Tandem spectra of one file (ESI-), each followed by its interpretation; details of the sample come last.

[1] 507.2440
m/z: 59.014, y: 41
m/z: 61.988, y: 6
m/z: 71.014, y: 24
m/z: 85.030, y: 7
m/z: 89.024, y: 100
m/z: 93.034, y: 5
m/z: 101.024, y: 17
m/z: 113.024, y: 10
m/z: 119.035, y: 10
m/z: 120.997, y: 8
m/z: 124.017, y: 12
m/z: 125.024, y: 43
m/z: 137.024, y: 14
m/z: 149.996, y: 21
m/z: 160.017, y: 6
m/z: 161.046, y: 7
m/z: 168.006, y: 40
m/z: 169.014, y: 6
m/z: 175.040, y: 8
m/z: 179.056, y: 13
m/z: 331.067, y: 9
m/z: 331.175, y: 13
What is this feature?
Assigned ions: 137.024 C7H5O3-, 125.024 C6H5O3-, 101.024 C4H5O3-, 89.024 C3H5O3-, 71.014 C3H3O2-, 59.014 C2H3O2-. Ion formula C23H39O12-; adduct and structure open. Estimated probability 0.93. CE 27.5.

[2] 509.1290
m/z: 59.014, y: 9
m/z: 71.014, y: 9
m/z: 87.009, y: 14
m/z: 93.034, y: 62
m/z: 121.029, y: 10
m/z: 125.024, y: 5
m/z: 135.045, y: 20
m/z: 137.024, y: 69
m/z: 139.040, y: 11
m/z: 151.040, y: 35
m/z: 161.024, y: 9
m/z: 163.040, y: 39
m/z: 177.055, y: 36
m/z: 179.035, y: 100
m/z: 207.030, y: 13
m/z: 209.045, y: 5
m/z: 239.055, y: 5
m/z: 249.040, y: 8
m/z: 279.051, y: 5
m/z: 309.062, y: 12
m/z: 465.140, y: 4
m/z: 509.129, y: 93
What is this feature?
C23H25O13-; most likely C23H26O13 as [M-H]-. No structure assigned. Estimated probability 0.93. CE 27.5.

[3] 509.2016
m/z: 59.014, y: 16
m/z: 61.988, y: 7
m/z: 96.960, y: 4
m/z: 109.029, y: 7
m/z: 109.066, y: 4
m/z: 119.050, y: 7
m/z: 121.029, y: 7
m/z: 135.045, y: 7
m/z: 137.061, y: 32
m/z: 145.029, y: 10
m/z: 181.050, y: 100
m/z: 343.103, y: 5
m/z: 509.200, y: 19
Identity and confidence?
Ion formula C25H33O11-; adduct and structure open. Estimated probability 1.00. CE 27.5.

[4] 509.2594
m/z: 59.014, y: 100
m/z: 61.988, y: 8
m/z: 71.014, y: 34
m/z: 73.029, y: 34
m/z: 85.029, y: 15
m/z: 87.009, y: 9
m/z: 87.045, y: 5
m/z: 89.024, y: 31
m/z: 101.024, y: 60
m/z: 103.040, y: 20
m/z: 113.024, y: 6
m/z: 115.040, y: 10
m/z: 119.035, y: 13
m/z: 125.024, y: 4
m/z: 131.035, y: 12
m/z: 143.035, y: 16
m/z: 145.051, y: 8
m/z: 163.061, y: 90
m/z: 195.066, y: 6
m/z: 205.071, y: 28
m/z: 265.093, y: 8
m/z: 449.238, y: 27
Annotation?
Ion formula C23H41O12-; adduct and structure open. Estimated probability 1.00. CE 27.5.

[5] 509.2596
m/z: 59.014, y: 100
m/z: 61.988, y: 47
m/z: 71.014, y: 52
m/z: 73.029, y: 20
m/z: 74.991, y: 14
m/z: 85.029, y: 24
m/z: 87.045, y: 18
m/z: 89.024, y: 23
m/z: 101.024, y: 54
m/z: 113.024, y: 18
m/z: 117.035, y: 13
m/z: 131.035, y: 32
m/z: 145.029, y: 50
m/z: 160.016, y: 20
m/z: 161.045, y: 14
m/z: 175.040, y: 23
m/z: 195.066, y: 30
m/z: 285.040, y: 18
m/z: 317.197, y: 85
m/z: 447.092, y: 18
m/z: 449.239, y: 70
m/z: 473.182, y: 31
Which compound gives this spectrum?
Fragment formulas: 317.197 C16H29O6-, 59.014 C2H3O2-. Ion formula C23H41O12-; adduct and structure open. Estimated probability 1.00. CE 27.5.

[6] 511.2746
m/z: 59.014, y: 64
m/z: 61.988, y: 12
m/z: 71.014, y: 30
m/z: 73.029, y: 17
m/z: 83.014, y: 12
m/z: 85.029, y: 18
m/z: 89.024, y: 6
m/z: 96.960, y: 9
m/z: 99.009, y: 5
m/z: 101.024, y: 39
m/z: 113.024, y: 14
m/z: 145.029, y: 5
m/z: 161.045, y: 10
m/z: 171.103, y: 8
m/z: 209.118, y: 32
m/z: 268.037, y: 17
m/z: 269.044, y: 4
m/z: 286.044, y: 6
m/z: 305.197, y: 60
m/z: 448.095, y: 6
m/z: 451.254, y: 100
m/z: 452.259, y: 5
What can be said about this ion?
Ion formula C23H43O12-; adduct and structure open. Estimated probability 0.97. CE 27.5.

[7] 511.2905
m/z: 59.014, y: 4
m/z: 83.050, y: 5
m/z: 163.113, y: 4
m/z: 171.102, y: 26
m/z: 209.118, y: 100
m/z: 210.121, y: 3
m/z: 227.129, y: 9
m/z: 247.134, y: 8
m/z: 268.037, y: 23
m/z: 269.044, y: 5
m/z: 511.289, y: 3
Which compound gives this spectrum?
Main product ions: 247.134 C15H19O3-, 227.129 C12H19O4-, 209.118 C12H17O3-, 171.102 C9H15O3-. C27H43O9-; most likely C27H44O9 as [M-H]-. No structure assigned. Class: Fatty Acyls. Estimated probability 0.93. CE 27.5.

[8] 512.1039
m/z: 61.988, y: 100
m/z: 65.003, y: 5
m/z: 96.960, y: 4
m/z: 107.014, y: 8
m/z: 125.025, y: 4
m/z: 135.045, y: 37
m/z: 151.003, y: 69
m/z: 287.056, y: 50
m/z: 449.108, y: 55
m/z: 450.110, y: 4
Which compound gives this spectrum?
Unassigned. CE 27.5.

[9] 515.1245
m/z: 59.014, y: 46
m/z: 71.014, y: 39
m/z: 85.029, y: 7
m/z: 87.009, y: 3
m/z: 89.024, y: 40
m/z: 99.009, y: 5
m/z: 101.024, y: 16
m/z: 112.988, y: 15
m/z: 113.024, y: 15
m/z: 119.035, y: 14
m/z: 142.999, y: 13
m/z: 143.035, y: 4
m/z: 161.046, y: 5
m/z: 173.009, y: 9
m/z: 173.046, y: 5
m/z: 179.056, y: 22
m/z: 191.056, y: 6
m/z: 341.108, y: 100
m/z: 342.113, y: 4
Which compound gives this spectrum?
Peaks explained: 341.108 C12H21O11-, 89.024 C3H5O3-, 59.014 C2H3O2-. C18H27O17-; most likely C18H28O17 as [M-H]-. No structure assigned. Estimated probability 0.94. CE 27.5.

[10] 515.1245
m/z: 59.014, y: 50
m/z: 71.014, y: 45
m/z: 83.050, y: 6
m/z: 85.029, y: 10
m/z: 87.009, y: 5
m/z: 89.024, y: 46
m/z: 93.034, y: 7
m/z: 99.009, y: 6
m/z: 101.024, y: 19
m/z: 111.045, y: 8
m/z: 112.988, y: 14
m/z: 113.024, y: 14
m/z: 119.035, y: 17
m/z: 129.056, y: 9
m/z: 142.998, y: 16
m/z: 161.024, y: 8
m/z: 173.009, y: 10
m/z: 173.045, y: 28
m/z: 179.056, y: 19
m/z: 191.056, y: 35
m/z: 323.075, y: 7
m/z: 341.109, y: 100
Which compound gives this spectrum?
Fragment formulas: 341.109 C12H21O11-, 191.056 C7H11O6-, 173.045 C7H9O5-, 89.024 C3H5O3-, 71.014 C3H3O2-, 59.014 C2H3O2-. C18H27O17-; most likely C18H28O17 as [M-H]-. No structure assigned. Estimated probability 0.93. CE 27.5.

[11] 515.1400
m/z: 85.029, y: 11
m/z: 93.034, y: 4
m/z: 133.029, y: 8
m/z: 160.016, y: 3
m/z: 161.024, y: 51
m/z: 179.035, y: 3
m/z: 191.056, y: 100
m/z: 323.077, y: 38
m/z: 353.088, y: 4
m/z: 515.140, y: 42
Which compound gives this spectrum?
Ion formula C22H27O14-; adduct and structure open. Estimated probability 1.00. CE 27.5.

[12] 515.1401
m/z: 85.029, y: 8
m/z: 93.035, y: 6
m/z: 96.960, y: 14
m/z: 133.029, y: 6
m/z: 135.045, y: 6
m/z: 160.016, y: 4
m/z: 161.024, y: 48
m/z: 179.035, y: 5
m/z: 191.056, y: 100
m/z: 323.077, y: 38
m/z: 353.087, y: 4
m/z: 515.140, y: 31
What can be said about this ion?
Ion formula C22H27O14-; adduct and structure open. Estimated probability 1.00. CE 27.5.

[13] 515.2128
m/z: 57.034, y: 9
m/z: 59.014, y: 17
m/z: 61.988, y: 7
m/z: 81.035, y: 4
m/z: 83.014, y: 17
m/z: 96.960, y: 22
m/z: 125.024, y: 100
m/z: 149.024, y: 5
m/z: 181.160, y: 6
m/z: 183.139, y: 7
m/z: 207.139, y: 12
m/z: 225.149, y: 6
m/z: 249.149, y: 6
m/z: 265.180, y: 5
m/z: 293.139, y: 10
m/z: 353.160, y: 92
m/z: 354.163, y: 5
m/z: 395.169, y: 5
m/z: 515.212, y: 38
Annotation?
C24H35O12-; most likely C24H36O12 as [M-H]-. No structure assigned. Estimated probability 0.99. CE 27.5.

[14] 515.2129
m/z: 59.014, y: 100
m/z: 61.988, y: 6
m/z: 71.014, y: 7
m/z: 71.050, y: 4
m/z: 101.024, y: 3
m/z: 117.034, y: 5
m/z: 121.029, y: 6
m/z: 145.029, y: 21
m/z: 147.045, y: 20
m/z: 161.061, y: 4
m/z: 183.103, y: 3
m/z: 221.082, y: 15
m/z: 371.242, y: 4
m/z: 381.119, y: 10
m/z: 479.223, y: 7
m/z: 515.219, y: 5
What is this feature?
Ion formula C24H35O12-; adduct and structure open. Estimated probability 0.90. CE 27.5.

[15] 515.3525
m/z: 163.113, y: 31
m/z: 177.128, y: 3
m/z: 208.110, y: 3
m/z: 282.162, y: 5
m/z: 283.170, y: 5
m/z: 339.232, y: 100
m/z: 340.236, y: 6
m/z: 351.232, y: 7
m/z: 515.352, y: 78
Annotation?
Peaks explained: 351.232 C24H31O2-, 339.232 C23H31O2-, 283.170 C19H23O2-, 163.113 C11H15O-. C35H47O3-; most likely C35H48O3 as [M-H]-. No structure assigned. Estimated probability 1.00. CE 27.5.

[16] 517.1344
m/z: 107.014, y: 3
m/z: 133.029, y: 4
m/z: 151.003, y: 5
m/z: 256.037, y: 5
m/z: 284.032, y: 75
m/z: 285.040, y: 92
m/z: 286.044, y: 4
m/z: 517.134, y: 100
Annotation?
C25H25O12-; most likely C25H26O12 as [M-H]-. No structure assigned. Class: Flavonoids. Estimated probability 1.00. CE 27.5.

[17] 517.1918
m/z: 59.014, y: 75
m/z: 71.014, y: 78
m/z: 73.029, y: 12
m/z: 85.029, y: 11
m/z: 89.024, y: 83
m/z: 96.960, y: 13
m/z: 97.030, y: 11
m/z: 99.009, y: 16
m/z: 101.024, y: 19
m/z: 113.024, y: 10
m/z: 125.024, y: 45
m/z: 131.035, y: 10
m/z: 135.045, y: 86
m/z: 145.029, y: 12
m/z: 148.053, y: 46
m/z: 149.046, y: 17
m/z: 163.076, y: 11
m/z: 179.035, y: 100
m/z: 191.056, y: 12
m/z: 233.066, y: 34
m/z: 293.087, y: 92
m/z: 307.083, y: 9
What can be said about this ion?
Peaks explained: 293.087 C11H17O9-, 179.035 C9H7O4-, 135.045 C8H7O2-. Ion formula C23H33O13-; adduct and structure open. Estimated probability 1.00. CE 27.5.

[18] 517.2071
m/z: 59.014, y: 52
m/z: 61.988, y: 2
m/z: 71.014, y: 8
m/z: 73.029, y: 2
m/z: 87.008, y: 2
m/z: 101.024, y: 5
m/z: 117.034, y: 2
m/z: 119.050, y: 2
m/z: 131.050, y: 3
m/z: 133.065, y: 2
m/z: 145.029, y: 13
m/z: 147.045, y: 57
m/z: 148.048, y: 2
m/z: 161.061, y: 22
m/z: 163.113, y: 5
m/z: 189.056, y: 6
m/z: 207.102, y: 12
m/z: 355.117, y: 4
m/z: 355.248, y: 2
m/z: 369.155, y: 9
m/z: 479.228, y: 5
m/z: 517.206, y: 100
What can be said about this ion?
C27H33O10-; most likely C27H34O10 as [M-H]-. No structure assigned. Estimated probability 0.98. CE 27.5.

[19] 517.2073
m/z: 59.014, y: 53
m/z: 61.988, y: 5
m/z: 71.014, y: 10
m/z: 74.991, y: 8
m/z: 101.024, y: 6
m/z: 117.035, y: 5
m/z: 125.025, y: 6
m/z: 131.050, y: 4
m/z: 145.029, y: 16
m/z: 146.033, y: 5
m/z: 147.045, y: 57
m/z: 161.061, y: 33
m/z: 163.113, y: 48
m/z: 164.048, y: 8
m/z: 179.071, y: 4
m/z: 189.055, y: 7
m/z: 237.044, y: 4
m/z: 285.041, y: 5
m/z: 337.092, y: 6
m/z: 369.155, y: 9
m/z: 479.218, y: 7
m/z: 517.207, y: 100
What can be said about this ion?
Peaks explained: 147.045 C9H7O2-, 59.014 C2H3O2-. C27H33O10-; most likely C27H34O10 as [M-H]-. No structure assigned. Estimated probability 0.94. CE 27.5.

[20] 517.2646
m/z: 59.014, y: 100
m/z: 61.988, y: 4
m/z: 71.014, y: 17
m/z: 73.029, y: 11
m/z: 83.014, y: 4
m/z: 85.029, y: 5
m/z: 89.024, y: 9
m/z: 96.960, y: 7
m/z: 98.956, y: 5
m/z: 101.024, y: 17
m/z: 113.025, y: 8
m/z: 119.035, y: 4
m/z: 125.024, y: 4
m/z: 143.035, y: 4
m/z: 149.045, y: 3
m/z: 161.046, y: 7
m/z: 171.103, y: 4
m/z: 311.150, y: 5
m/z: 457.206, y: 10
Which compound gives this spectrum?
Ion formula C25H41O11-; adduct and structure open. Estimated probability 0.96. CE 27.5.

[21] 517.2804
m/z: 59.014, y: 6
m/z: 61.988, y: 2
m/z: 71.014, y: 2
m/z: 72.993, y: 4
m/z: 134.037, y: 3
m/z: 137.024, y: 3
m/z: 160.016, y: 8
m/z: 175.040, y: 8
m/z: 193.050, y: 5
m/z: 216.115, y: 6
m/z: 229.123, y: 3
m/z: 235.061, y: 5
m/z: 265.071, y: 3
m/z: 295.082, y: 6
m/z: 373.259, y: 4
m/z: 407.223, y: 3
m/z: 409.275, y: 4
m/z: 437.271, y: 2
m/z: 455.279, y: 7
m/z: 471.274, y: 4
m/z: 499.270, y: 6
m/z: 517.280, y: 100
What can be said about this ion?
Ion formula C29H41O8-; adduct and structure open. Estimated probability 0.97. CE 27.5.

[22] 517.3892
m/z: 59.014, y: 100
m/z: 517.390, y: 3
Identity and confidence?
Ion formula C32H53O5-; adduct and structure open. Estimated probability 0.97. CE 27.5.

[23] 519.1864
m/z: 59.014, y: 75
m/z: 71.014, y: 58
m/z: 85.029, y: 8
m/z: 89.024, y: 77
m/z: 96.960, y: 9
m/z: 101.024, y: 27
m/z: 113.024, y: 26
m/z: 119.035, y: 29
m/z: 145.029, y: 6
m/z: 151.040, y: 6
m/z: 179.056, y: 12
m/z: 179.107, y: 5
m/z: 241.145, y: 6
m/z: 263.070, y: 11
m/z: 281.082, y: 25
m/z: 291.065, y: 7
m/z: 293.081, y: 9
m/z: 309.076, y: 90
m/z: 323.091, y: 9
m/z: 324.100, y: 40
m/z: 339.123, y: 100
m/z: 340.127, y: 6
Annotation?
Main product ions: 339.123 C20H19O5-, 309.076 C18H13O5-, 89.024 C3H5O3-. C26H31O11-; most likely C26H32O11 as [M-H]-. No structure assigned. Estimated probability 0.98. CE 27.5.

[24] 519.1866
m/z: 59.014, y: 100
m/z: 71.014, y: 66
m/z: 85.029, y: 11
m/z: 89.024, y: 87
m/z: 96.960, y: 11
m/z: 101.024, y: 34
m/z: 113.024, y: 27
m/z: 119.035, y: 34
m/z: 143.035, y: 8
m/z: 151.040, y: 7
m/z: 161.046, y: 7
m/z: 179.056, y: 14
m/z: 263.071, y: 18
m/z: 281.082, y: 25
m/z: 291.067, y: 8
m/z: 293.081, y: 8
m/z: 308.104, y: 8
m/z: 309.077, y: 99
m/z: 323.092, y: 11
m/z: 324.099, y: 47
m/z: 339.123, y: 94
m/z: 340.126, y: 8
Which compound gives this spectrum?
C26H31O11-; most likely C26H32O11 as [M-H]-. No structure assigned. Estimated probability 0.98. CE 27.5.

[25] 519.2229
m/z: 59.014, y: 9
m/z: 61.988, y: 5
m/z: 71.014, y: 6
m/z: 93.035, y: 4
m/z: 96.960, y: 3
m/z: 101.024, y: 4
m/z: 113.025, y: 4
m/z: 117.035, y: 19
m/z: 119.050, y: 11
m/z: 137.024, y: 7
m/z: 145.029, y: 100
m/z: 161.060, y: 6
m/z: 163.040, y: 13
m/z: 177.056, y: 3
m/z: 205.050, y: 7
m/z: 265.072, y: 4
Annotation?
C27H35O10-; most likely C27H36O10 as [M-H]-. No structure assigned. Estimated probability 0.95. CE 27.5.

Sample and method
Species named by the depositors: Salix chienii
Mass spectrometer: Q Exactive
Data set: Reference metabolome of Salix chienii, several tissues, redundant spectra removed
